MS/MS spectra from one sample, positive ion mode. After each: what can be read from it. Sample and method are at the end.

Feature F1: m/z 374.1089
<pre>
199.081|0.090
198.076|0.898 = C9H12NO4+ loss of C6H8O6
181.072|0.030
180.066|0.143 = C9H10NO3+ loss of C6H10O7
159.029|0.043 = C6H7O5+
141.018|0.163 = C6H5O4+
131.036|0.036
125.043|0.069
124.040|1.000 = C6H6NO2+
123.009|0.038
113.024|0.071 = C5H5O3+
106.030|0.209 = C6H4NO+
101.026|0.026
85.028|0.035
58.965|0.031
</pre>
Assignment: Likely formula C15H19NO10 ([M+H]+, ion C15H20NO10+). Class: Organooxygen compounds. Estimated probability 0.96. RT 29 s.
Structure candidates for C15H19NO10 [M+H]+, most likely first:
  0.15 O=C(OCC(O)COC1OC(C(=O)O)C(O)C(O)C1O)c1cccnc1 (in silico)
  0.06 O=C(OCC(CO)OC1OC(C(=O)O)C(O)C(O)C1O)c1cccnc1 (in silico)
  0.79 none of these

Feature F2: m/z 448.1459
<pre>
287.095|0.143
286.092|1.000 = C12H16NO7+ loss of C6H10O5
268.082|0.269 = C12H14NO6+ loss of C6H12O6
251.074|0.044
250.072|0.204 = C12H12NO5+ loss of C6H14O7
208.063|0.036
127.037|0.157
125.042|0.044
124.039|0.572 = C6H6NO2+
115.039|0.030
106.029|0.191 = C6H4NO+
97.027|0.034
85.026|0.048
</pre>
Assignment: Likely formula C18H25NO12 ([M+H]+, ion C18H26NO12+). Estimated probability 0.99. RT 31 s.
Structure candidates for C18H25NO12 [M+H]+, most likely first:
  0.16 O=C(OCC1OC(OC2(CO)OC(CO)C(O)C2O)C(O)C(O)C1O)c1cccnc1 (in silico)
  0.05 O=C(OCC1OC(OC2OC(CO)C(O)C(O)C2O)C(O)C(O)C1O)c1cccnc1 (in silico)
  0.79 none of these

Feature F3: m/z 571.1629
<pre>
571.165|1.000 = precursor
410.115|0.285
409.112|0.903 = C17H22NaO10+ loss of C6H10O5
391.100|0.191 = C17H20NaO9+ loss of C6H12O6
207.064|0.064 = C9H12NaO4+
</pre>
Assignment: Sibiricose A6, COc1cc(C=CC(=O)OC2C(O)C(CO)OC2(CO)OC2OC(CO)C(O)C(O)C2O)cc(OC)c1O or a close isomer (C23H32O15, [M+Na]+). Class: Cinnamic acids and derivatives. Estimated probability 0.90. RT 183 s.

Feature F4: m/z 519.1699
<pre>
339.104|0.034
322.102|0.034
321.095|0.025
249.067|0.028
178.058|0.118
177.055|1.000 = C10H9O3+
145.029|0.109 = C9H5O2+
</pre>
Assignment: Likely formula C22H30O14 ([M+H]+, ion C22H31O14+). Class: Cinnamic acids and derivatives. Estimated probability 0.97. RT 207 s.

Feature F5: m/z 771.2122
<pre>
434.116|0.038
433.115|0.249
416.105|0.035
415.103|0.194 = C21H19O9+
398.087|0.054
397.096|0.091
379.077|0.073
367.084|0.110
340.108|0.030
339.111|0.121
338.078|0.046
337.072|0.173 = C19H13O6+
321.097|0.071 = C16H17O7+
314.072|0.149
313.071|0.406 = C17H13O6+
284.059|0.034
283.057|0.091
271.060|0.053 = C15H11O5+
268.079|0.031
207.066|0.043 = C11H11O4+
178.060|0.104
177.055|1.000 = C10H9O3+
145.026|0.102
</pre>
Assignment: The ion is C37H39O18+. Class: Flavonoids. Estimated probability 1.00. RT 240 s.

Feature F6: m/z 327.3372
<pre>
327.337|0.173 = precursor
312.319|0.026
311.313|0.139
311.264|0.021
310.311|1.000 = C20H40NO+ loss of NH3
257.272|0.023
256.262|0.081
240.237|0.022
239.237|0.060 = C16H31O+ loss of C4H12N2
123.118|0.036 = C9H15+
109.103|0.027
95.086|0.021 = C7H11+
72.082|0.042
</pre>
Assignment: [M+H]+, C20H42N2O, CCCCCCCCCCCCCCCC(=O)NCCCCN, palmitoylputrescine [level 2] The spectrum does not place double bonds or branches. (Lipids and lipid-like molecules > Fatty Acyls). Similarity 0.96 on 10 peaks. RT 415 s.

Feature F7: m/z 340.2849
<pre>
340.284|0.691 = precursor
322.271|0.106
299.278|0.193
298.275|1.000 = C18H36NO2+ loss of C2H2O
283.265|0.068
281.265|0.122
280.264|0.734 = C18H34NO+ loss of C2H4O2
263.240|0.160
245.224|0.063
172.132|0.180
163.148|0.059 = C12H19+ loss of C8H19NO3
161.132|0.076 = C12H17+ loss of C8H21NO3
154.121|0.234
151.110|0.071
147.115|0.104
143.165|0.055
142.159|0.568 = C9H20N+ loss of C11H18O3
137.133|0.054 = C10H17+
137.098|0.065
133.101|0.151 = C10H13+
123.116|0.053 = C9H15+
119.087|0.055
109.102|0.161 = C8H13+
107.085|0.079
105.070|0.082 = C8H9+
97.101|0.101 = C7H13+
95.086|0.143 = C7H11+
83.086|0.060 = C6H11+
</pre>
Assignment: The ion is C20H38NO3+. Estimated probability 0.99. RT 477 s.

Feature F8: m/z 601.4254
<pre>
408.372|0.125
407.368|0.370 = C30H47+ loss of C10H10O4
325.291|0.064 = C24H37+
255.212|0.044 = C19H27+
241.198|0.048
229.196|0.040 = C17H25+
219.212|0.069 = C16H27+
203.179|0.053
201.162|0.106
195.067|0.047
189.161|0.060
187.147|0.160
178.058|0.131
177.054|1.000 = C10H9O3+
175.148|0.057 = C13H19+
173.133|0.059 = C13H17+
163.147|0.106
161.133|0.056 = C12H17+
149.130|0.058
147.116|0.082 = C11H15+
145.101|0.045 = C11H13+
145.029|0.151 = C9H5O2+
137.131|0.072
135.116|0.071 = C10H15+
123.116|0.053 = C9H15+
121.102|0.053 = C9H13+
109.102|0.074 = C8H13+
95.087|0.061
</pre>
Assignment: The ion is C40H57O4+. Estimated probability 0.96. RT 595 s.

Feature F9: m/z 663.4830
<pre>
663.475|0.015
661.461|0.062
645.478|0.031
522.462|0.037
521.456|0.060 = C33H61O4+ loss of C6H6O4
179.061|0.011
178.056|0.123
177.054|1.000 = C10H9O3+
149.058|0.026
145.028|0.158 = C9H5O2+
</pre>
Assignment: Likely formula C39H66O8 ([M+H]+, ion C39H67O8+). Class: Cinnamic acids and derivatives. Estimated probability 0.98. RT 623 s.
Structure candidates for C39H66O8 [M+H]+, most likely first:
  0.46 COc1cc(C=CC(=O)OCCCCCCCCCCCCCCCCCCCCCCCCCC(=O)OCC(O)CO)ccc1O
  0.54 none of these

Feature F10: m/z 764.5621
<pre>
764.565|1.000 = precursor
597.452|0.017
575.507|0.018 = C40H65NO+•
570.527|0.020 = C38H68NO2+ loss of C6H11O5P
263.259|0.017
262.251|0.061
203.053|0.021
184.074|0.050 = C5H15NO4P+
</pre>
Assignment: Level 3: PC O-36:6 | C44H78NO7P | [M+H]+. Only the total of carbons and double bonds is known. RT 633 s.

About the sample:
Source given for the study: food metagenome
Acquired on: maXis
Sample: material: Rice_raw_brown; method: C18 reverse phase UHPLC, ESI positive, Bruker maXis impact HD; setting: solid material, frozen; food category: food_source_plant; extract: ethanol-water (19:1)
Title: GFOP - Food - Beverage - Data set 1
